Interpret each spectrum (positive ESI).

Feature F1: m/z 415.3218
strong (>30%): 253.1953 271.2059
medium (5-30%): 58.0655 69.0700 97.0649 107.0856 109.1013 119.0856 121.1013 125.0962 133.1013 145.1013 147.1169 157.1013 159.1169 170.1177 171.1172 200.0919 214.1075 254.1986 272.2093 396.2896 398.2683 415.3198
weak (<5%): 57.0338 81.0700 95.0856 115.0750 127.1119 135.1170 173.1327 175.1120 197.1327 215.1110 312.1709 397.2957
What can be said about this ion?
C27H42O3, [M+H]+: diosgenin or an isomer (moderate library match). C12=CCC3C(CCC4(C)C3CC3OC5(CCC(C)CO5)C(C)C34)C1(C)CCC(O)C2. RT = 8.4 min.
Peak formulas, by exact mass: 415.3198 C27H43O3+ precursor | 271.2059 C19H27O+ | 253.1953 C19H25+ | 197.1327 C15H17+ | 175.1120 C12H15O+ | 173.1327 C13H17+ | 171.1172 C13H15+ | 159.1169 C12H15+ | 157.1013 C12H13+ | 147.1169 C11H15+ | 145.1013 C11H13+ | 135.1170 C10H15+ | 133.1013 C10H13+ | 125.0962 C8H13O+ | 119.0856 C9H11+ | 115.0750 C6H11O2+ | 109.1013 C8H13+ | 107.0856 C8H11+

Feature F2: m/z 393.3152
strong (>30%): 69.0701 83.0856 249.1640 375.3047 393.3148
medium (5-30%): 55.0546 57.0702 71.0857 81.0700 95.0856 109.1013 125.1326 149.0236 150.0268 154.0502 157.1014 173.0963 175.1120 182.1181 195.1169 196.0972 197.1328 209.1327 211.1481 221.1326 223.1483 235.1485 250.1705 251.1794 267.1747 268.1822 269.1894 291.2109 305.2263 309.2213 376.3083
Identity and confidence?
Composition C28H41O+; not identified further. RT = 8.7 min.
Peak formulas, by exact mass: 393.3148 C28H41O+ precursor | 375.3047 C28H39+ (H2O lost) | 309.2213 C22H29O+ (C6H12 lost) | 305.2263 C23H29+ (C5H12O lost) | 291.2109 C22H27+ | 269.1894 C19H25O+ | 268.1822 C19H24O+• | 267.1747 C19H23O+ | 251.1794 C19H23+ | 249.1640 C19H21+ | 235.1485 C18H19+ | 223.1483 C17H19+ | 221.1326 C17H17+ | 211.1481 C16H19+ | 209.1327 C16H17+ | 197.1328 C15H17+ | 195.1169 C15H15+ | 175.1120 C12H15O+ | 173.0963 C12H13O+ | 157.1014 C12H13+ | 125.1326 C9H17+ | 109.1013 C8H13+ | 95.0856 C7H11+ | 83.0856 C6H11+ | 81.0700 C6H9+ | 71.0857 C5H11+ | 69.0701 C5H9+ | 57.0702 C4H9+ | 55.0546 C4H7+

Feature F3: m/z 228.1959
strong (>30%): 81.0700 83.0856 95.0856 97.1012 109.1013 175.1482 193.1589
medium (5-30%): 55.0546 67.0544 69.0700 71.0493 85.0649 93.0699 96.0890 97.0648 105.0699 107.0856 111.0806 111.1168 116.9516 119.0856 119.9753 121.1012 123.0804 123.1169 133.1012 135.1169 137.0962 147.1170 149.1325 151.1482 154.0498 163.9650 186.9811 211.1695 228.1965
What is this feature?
Composition C13H26NO2+; not identified further. RT = 8.3 min.
Peak formulas, by exact mass: 228.1965 C13H26NO2+ precursor | 211.1695 C13H23O2+ (NH3 lost) | 193.1589 C13H21O+ (H2O + NH3 lost) | 175.1482 C13H19+ (2 H2O + NH3 lost) | 151.1482 C11H19+ (C2H7NO2 lost) | 149.1325 C11H17+ (C2H9NO2 lost) | 147.1170 C11H15+ (C2H11NO2 lost) | 135.1169 C10H15+ (C3H11NO2 lost) | 133.1012 C10H13+ (C3H13NO2 lost) | 123.1169 C9H15+ | 123.0804 C8H11O+ | 119.0856 C9H11+ | 111.1168 C8H15+ | 111.0806 C7H11O+ | 109.1013 C8H13+ | 107.0856 C8H11+ | 105.0699 C8H9+ | 97.1012 C7H13+ | 97.0648 C6H9O+ | 95.0856 C7H11+ | 93.0699 C7H9+ | 85.0649 C5H9O+ | 83.0856 C6H11+ | 81.0700 C6H9+ | 71.0493 C4H7O+ | 69.0700 C5H9+ | 67.0544 C5H7+ | 55.0546 C4H7+

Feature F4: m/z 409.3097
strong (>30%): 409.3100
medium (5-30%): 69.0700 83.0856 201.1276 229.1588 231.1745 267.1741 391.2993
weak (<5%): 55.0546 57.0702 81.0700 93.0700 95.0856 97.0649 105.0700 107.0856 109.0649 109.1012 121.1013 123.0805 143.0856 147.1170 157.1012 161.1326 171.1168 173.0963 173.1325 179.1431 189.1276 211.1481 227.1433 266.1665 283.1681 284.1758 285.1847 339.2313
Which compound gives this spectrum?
Composition C28H41O2+; not identified further. RT = 8.3 min.
Peak formulas, by exact mass: 409.3100 C28H41O2+ precursor | 391.2993 C28H39O+ (H2O lost) | 339.2313 C23H31O2+ (C5H10 lost) | 285.1847 C19H25O2+ | 267.1741 C19H23O+ | 266.1665 C19H22O+• | 231.1745 C16H23O+ | 229.1588 C16H21O+ | 227.1433 C16H19O+ | 211.1481 C16H19+ | 201.1276 C14H17O+ | 189.1276 C13H17O+ | 179.1431 C12H19O+ | 173.1325 C13H17+ | 173.0963 C12H13O+ | 171.1168 C13H15+ | 161.1326 C12H17+ | 157.1012 C12H13+ | 147.1170 C11H15+ | 143.0856 C11H11+ | 123.0805 C8H11O+ | 109.1012 C8H13+ | 109.0649 C7H9O+ | 107.0856 C8H11+ | 105.0700 C8H9+ | 97.0649 C6H9O+ | 95.0856 C7H11+ | 93.0700 C7H9+ | 83.0856 C6H11+ | 81.0700 C6H9+ | 69.0700 C5H9+ | 57.0702 C4H9+ | 55.0546 C4H7+

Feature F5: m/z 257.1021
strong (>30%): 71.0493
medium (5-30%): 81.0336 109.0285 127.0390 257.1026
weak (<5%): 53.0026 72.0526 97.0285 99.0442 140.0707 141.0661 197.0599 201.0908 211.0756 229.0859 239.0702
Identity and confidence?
Composition C12H17O6+; not identified further. RT = 8.2 min.
Peak formulas, by exact mass: 257.1026 C12H17O6+ precursor | 127.0390 C6H7O3+ | 109.0285 C6H5O2+ | 81.0336 C5H5O+ | 71.0493 C4H7O+

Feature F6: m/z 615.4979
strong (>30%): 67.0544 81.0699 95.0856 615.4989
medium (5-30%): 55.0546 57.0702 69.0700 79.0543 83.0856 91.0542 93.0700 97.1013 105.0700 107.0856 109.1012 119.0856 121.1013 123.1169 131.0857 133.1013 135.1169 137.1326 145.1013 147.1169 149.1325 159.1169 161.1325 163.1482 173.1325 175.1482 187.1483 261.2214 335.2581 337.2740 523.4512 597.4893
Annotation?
Ion C39H67O5+, likely [M+H]+ of C39H66O5; structure open. RT = 8.4 min.
Peak formulas, by exact mass: 615.4989 C39H67O5+ precursor | 597.4893 C39H65O4+ (H2O lost) | 523.4512 C36H59O2+ (C3H8O3 lost) | 337.2740 C21H37O3+ | 335.2581 C21H35O3+ | 261.2214 C18H29O+ | 187.1483 C14H19+ | 175.1482 C13H19+ | 173.1325 C13H17+ | 163.1482 C12H19+ | 161.1325 C12H17+ | 159.1169 C12H15+ | 149.1325 C11H17+ | 147.1169 C11H15+ | 145.1013 C11H13+ | 137.1326 C10H17+ | 135.1169 C10H15+ | 133.1013 C10H13+ | 131.0857 C10H11+ | 123.1169 C9H15+ | 119.0856 C9H11+ | 109.1012 C8H13+ | 107.0856 C8H11+ | 105.0700 C8H9+ | 97.1013 C7H13+ | 95.0856 C7H11+ | 93.0700 C7H9+ | 91.0542 C7H7+ | 83.0856 C6H11+ | 81.0699 C6H9+ | 79.0543 C6H7+ | 69.0700 C5H9+ | 67.0544 C5H7+ | 57.0702 C4H9+ | 55.0546 C4H7+

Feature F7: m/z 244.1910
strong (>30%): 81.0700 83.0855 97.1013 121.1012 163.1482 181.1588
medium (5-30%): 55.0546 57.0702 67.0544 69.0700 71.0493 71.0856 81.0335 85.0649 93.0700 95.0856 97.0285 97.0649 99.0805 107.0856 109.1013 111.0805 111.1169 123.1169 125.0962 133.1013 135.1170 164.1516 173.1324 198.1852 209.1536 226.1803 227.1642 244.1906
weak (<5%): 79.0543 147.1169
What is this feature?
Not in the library, but it fragments like Brassylic acid (O=C(O)CCCCCCCCCCCC(=O)O) offset by -0.9840 = +HN -O. So [M+H]+ of C13H25NO3. Likely change: O replaced by NH (such as acid to amide). The scaffold is a hypothesis. RT = 8.4 min.
Peak formulas, by exact mass: 244.1906 C13H26NO3+ precursor | 227.1642 C13H23O3+ (NH3 lost) | 226.1803 C13H24NO2+ (H2O lost) | 209.1536 C13H21O2+ (H2O + NH3 lost) | 198.1852 C12H24NO+ (CH2O2 lost) | 181.1588 C12H21O+ (CH5NO2 lost) | 173.1324 C13H17+ (H9NO3 lost) | 163.1482 C12H19+ (CH7NO3 lost) | 147.1169 C11H15+ (C2H11NO3 lost) | 135.1170 C10H15+ | 125.0962 C8H13O+ | 123.1169 C9H15+ | 111.0805 C7H11O+ | 109.1013 C8H13+ | 107.0856 C8H11+ | 97.1013 C7H13+ | 97.0649 C6H9O+ | 95.0856 C7H11+ | 93.0700 C7H9+ | 85.0649 C5H9O+ | 83.0855 C6H11+ | 81.0700 C6H9+ | 79.0543 C6H7+ | 71.0856 C5H11+ | 71.0493 C4H7O+ | 69.0700 C5H9+ | 67.0544 C5H7+ | 57.0702 C4H9+ | 55.0546 C4H7+

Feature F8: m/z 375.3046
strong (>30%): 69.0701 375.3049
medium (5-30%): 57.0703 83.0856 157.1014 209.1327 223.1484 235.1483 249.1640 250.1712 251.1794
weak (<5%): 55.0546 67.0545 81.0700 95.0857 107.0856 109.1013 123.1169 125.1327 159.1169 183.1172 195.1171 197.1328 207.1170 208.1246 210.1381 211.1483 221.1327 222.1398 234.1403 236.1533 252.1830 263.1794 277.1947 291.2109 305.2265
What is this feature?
Composition C28H39+; not identified further. RT = 8.7 min.
Peak formulas, by exact mass: 375.3049 C28H39+ precursor | 305.2265 C23H29+ (C5H10 lost) | 291.2109 C22H27+ (C6H12 lost) | 277.1947 C21H25+ (C7H14 lost) | 263.1794 C20H23+ | 251.1794 C19H23+ | 250.1712 C19H22+• | 249.1640 C19H21+ | 235.1483 C18H19+ | 223.1484 C17H19+ | 221.1327 C17H17+ | 211.1483 C16H19+ | 209.1327 C16H17+ | 207.1170 C16H15+ | 197.1328 C15H17+ | 195.1171 C15H15+ | 183.1172 C14H15+ | 157.1014 C12H13+ | 125.1327 C9H17+ | 109.1013 C8H13+ | 107.0856 C8H11+ | 95.0857 C7H11+ | 83.0856 C6H11+ | 81.0700 C6H9+ | 69.0701 C5H9+ | 57.0703 C4H9+ | 55.0546 C4H7+

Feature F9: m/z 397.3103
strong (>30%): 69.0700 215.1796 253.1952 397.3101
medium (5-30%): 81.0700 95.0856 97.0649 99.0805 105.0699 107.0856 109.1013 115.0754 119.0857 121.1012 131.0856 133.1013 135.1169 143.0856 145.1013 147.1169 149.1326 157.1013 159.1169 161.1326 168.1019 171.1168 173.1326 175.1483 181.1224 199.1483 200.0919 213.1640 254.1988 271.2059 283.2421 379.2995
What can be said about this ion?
Composition C27H41O2+; not identified further. RT = 8.4 min.
Peak formulas, by exact mass: 397.3101 C27H41O2+ precursor | 379.2995 C27H39O+ (H2O lost) | 283.2421 C21H31+ | 271.2059 C19H27O+ | 253.1952 C19H25+ | 215.1796 C16H23+ | 213.1640 C16H21+ | 199.1483 C15H19+ | 181.1224 C11H17O2+ | 175.1483 C13H19+ | 173.1326 C13H17+ | 171.1168 C13H15+ | 161.1326 C12H17+ | 159.1169 C12H15+ | 157.1013 C12H13+ | 149.1326 C11H17+ | 147.1169 C11H15+ | 145.1013 C11H13+ | 143.0856 C11H11+ | 135.1169 C10H15+ | 133.1013 C10H13+ | 131.0856 C10H11+ | 119.0857 C9H11+ | 115.0754 C6H11O2+ | 109.1013 C8H13+ | 107.0856 C8H11+ | 105.0699 C8H9+ | 99.0805 C6H11O+ | 97.0649 C6H9O+ | 95.0856 C7H11+ | 81.0700 C6H9+ | 69.0700 C5H9+

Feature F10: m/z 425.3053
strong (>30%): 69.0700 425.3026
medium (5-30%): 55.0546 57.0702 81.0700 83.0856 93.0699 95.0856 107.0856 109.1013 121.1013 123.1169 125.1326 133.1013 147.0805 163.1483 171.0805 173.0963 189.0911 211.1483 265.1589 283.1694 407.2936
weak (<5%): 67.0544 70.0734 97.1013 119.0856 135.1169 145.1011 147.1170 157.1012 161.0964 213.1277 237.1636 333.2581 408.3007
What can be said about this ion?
Composition C28H41O3+; not identified further. RT = 8.4 min.
Peak formulas, by exact mass: 425.3026 C28H41O3+ precursor | 407.2936 C28H39O2+ (H2O lost) | 283.1694 C19H23O2+ | 265.1589 C19H21O+ | 211.1483 C16H19+ | 189.0911 C12H13O2+ | 173.0963 C12H13O+ | 171.0805 C12H11O+ | 163.1483 C12H19+ | 147.0805 C10H11O+ | 135.1169 C10H15+ | 133.1013 C10H13+ | 125.1326 C9H17+ | 123.1169 C9H15+ | 119.0856 C9H11+ | 109.1013 C8H13+ | 107.0856 C8H11+ | 95.0856 C7H11+ | 93.0699 C7H9+ | 83.0856 C6H11+ | 81.0700 C6H9+ | 69.0700 C5H9+ | 67.0544 C5H7+ | 57.0702 C4H9+ | 55.0546 C4H7+

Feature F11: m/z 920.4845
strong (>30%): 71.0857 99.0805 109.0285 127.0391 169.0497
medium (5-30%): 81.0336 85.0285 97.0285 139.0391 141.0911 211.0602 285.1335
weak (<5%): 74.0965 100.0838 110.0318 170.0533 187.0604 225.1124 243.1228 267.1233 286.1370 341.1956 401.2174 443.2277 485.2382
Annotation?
Ion C44H74NO19+, likely [M+NH4]+ of C44H70O19; structure open. RT = 8.7 min.
Peak formulas, by exact mass: 285.1335 C14H21O6+ | 211.0602 C10H11O5+ | 169.0497 C8H9O4+ | 141.0911 C8H13O2+ | 139.0391 C7H7O3+ | 127.0391 C6H7O3+ | 109.0285 C6H5O2+ | 99.0805 C6H11O+ | 97.0285 C5H5O2+ | 85.0285 C4H5O2+ | 81.0336 C5H5O+ | 71.0857 C5H11+

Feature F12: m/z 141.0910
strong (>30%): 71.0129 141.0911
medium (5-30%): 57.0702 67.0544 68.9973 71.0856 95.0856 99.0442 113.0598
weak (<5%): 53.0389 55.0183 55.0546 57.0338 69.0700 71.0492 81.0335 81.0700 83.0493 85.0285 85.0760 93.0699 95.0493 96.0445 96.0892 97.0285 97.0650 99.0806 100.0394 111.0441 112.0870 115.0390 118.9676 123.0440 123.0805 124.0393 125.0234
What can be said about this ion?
Composition C8H13O2+; not identified further. RT = 8.3 min.
Peak formulas, by exact mass: 141.0911 C8H13O2+ precursor | 113.0598 C6H9O2+ (C2H4 lost) | 111.0441 C6H7O2+ (C2H6 lost) | 99.0806 C6H11O+ (C2H2O lost) | 99.0442 C5H7O2+ (C3H6 lost) | 97.0650 C6H9O+ (C2H4O lost) | 97.0285 C5H5O2+ (C3H8 lost) | 95.0856 C7H11+ (CH2O2 lost) | 95.0493 C6H7O+ (C2H6O lost) | 93.0699 C7H9+ (CH4O2 lost) | 85.0285 C4H5O2+ (C4H8 lost) | 81.0700 C6H9+ (C2H4O2 lost) | 81.0335 C5H5O+ (C3H8O lost) | 71.0856 C5H11+ (C3H2O2 lost) | 71.0492 C4H7O+ (C4H6O lost) | 71.0129 C3H3O2+ (C5H10 lost) | 69.0700 C5H9+ (C3H4O2 lost) | 68.9973 C3HO2+ (C5H12 lost) | 67.0544 C5H7+ (C3H6O2 lost) | 57.0702 C4H9+ (C4H4O2 lost) | 57.0338 C3H5O+ (C5H8O lost) | 55.0546 C4H7+ (C4H6O2 lost) | 55.0183 C3H3O+ (C5H10O lost) | 53.0389 C4H5+ (C4H8O2 lost)

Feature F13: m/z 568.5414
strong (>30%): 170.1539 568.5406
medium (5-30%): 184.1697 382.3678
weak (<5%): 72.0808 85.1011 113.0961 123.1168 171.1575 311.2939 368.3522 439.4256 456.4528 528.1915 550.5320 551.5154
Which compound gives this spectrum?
Level 4: C34H69N3O3 | [M+H]+. RT = 8.4 min.
Peak formulas, by exact mass: 568.5406 C34H70N3O3+ precursor | 382.3678 C24H48NO2+ | 184.1697 C11H22NO+ | 170.1539 C10H20NO+ | 113.0961 C7H13O+

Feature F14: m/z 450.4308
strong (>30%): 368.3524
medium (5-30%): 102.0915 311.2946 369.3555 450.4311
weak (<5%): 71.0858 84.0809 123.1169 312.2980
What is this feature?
Composition C29H56NO2+; not identified further. RT = 8.7 min.
Peak formulas, by exact mass: 450.4311 C29H56NO2+ precursor | 368.3524 C23H46NO2+ (C6H10 lost) | 311.2946 C20H39O2+ | 102.0915 C5H12NO+ | 84.0809 C5H10N+

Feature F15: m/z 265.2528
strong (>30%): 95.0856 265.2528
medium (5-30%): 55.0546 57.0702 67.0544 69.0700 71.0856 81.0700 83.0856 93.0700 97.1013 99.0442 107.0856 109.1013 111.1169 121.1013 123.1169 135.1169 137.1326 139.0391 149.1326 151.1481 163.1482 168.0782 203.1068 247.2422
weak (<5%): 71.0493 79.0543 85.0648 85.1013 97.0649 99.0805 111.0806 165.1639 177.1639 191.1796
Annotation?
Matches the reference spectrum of FA 18:1: C18H34O2, ion [M+H-H2O]+. RT = 8.5 min.
Peak formulas, by exact mass: 265.2528 C18H33O+ precursor | 247.2422 C18H31+ (H2O lost) | 191.1796 C14H23+ (C4H10O lost) | 177.1639 C13H21+ (C5H12O lost) | 165.1639 C12H21+ | 163.1482 C12H19+ | 151.1481 C11H19+ | 149.1326 C11H17+ | 137.1326 C10H17+ | 135.1169 C10H15+ | 123.1169 C9H15+ | 111.1169 C8H15+ | 111.0806 C7H11O+ | 109.1013 C8H13+ | 107.0856 C8H11+ | 99.0805 C6H11O+ | 97.1013 C7H13+ | 97.0649 C6H9O+ | 95.0856 C7H11+ | 93.0700 C7H9+ | 85.1013 C6H13+ | 85.0648 C5H9O+ | 83.0856 C6H11+ | 81.0700 C6H9+ | 79.0543 C6H7+ | 71.0856 C5H11+ | 71.0493 C4H7O+ | 69.0700 C5H9+ | 67.0544 C5H7+ | 57.0702 C4H9+ | 55.0546 C4H7+

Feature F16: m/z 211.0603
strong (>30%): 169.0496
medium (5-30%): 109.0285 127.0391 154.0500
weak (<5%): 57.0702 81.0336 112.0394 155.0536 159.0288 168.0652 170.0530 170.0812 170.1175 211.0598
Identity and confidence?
Composition C10H11O5+; not identified further. RT = 8.6 min.
Peak formulas, by exact mass: 211.0598 C10H11O5+ precursor | 169.0496 C8H9O4+ (C2H2O lost) | 127.0391 C6H7O3+ (C4H4O2 lost) | 109.0285 C6H5O2+

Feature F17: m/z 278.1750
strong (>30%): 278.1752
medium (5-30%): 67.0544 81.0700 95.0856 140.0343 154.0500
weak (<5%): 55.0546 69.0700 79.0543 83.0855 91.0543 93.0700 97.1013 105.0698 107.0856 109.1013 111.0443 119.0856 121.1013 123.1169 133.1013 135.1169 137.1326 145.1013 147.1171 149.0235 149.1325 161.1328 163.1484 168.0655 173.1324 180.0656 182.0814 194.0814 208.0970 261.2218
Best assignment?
Composition C16H24NO3+; not identified further. RT = 8.4 min.
Peak formulas, by exact mass: 278.1752 C16H24NO3+ precursor | 208.0970 C11H14NO3+ (C5H10 lost) | 194.0814 C10H12NO3+ (C6H12 lost) | 182.0814 C9H12NO3+ (C7H12 lost) | 180.0656 C9H10NO3+ (C7H14 lost) | 173.1324 C13H17+ | 168.0655 C8H10NO3+ | 163.1484 C12H19+ | 161.1328 C12H17+ | 154.0500 C7H8NO3+ | 149.1325 C11H17+ | 149.0235 C8H5O3+ | 147.1171 C11H15+ | 145.1013 C11H13+ | 140.0343 C6H6NO3+ | 137.1326 C10H17+ | 135.1169 C10H15+ | 133.1013 C10H13+ | 123.1169 C9H15+ | 119.0856 C9H11+ | 111.0443 C6H7O2+ | 109.1013 C8H13+ | 107.0856 C8H11+ | 105.0698 C8H9+ | 97.1013 C7H13+ | 95.0856 C7H11+ | 93.0700 C7H9+ | 91.0543 C7H7+ | 83.0855 C6H11+ | 81.0700 C6H9+ | 79.0543 C6H7+ | 69.0700 C5H9+ | 67.0544 C5H7+ | 55.0546 C4H7+

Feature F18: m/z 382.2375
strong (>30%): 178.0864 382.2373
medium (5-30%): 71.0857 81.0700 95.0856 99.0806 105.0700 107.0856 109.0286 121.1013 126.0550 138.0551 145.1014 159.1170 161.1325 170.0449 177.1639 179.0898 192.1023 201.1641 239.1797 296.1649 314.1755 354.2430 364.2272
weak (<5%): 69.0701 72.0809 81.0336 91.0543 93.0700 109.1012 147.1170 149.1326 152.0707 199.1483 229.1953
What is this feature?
Composition C24H32NO3+; not identified further. RT = 8.3 min.
Peak formulas, by exact mass: 382.2373 C24H32NO3+ precursor | 364.2272 C24H30NO2+ (H2O lost) | 354.2430 C23H32NO2+ (CO lost) | 314.1755 C19H24NO3+ (C5H8 lost) | 296.1649 C19H22NO2+ (C5H10O lost) | 239.1797 C18H23+ | 229.1953 C17H25+ | 201.1641 C15H21+ | 199.1483 C15H19+ | 192.1023 C11H14NO2+ | 178.0864 C10H12NO2+ | 177.1639 C13H21+ | 161.1325 C12H17+ | 159.1170 C12H15+ | 152.0707 C8H10NO2+ | 149.1326 C11H17+ | 147.1170 C11H15+ | 145.1014 C11H13+ | 138.0551 C7H8NO2+ | 126.0550 C6H8NO2+ | 109.1012 C8H13+ | 109.0286 C6H5O2+ | 107.0856 C8H11+ | 105.0700 C8H9+ | 99.0806 C6H11O+ | 95.0856 C7H11+ | 93.0700 C7H9+ | 91.0543 C7H7+ | 81.0700 C6H9+ | 81.0336 C5H5O+ | 72.0809 C4H10N+ | 71.0857 C5H11+ | 69.0701 C5H9+
Possible structures (probability): 6% CC=CC=CC1C=CC2CC(C)CCC2C1(C)C(=O)c1c(O)[nH]c(C(C)O)c1O as [M+H-H2O]+ | 4% CC=CC=CC1C=CC2CC(C)CCC2C1(C)C(=O)C1=C(O)C(=CC)NC1=O as [M+H]+ (in silico) | 90% not listed

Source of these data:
Source: Alternaria
MS platform: Q Exactive
Sample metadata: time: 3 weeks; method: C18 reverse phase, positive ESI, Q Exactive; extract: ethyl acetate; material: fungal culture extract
Title: Chemical and Genetic Fungal Diversity
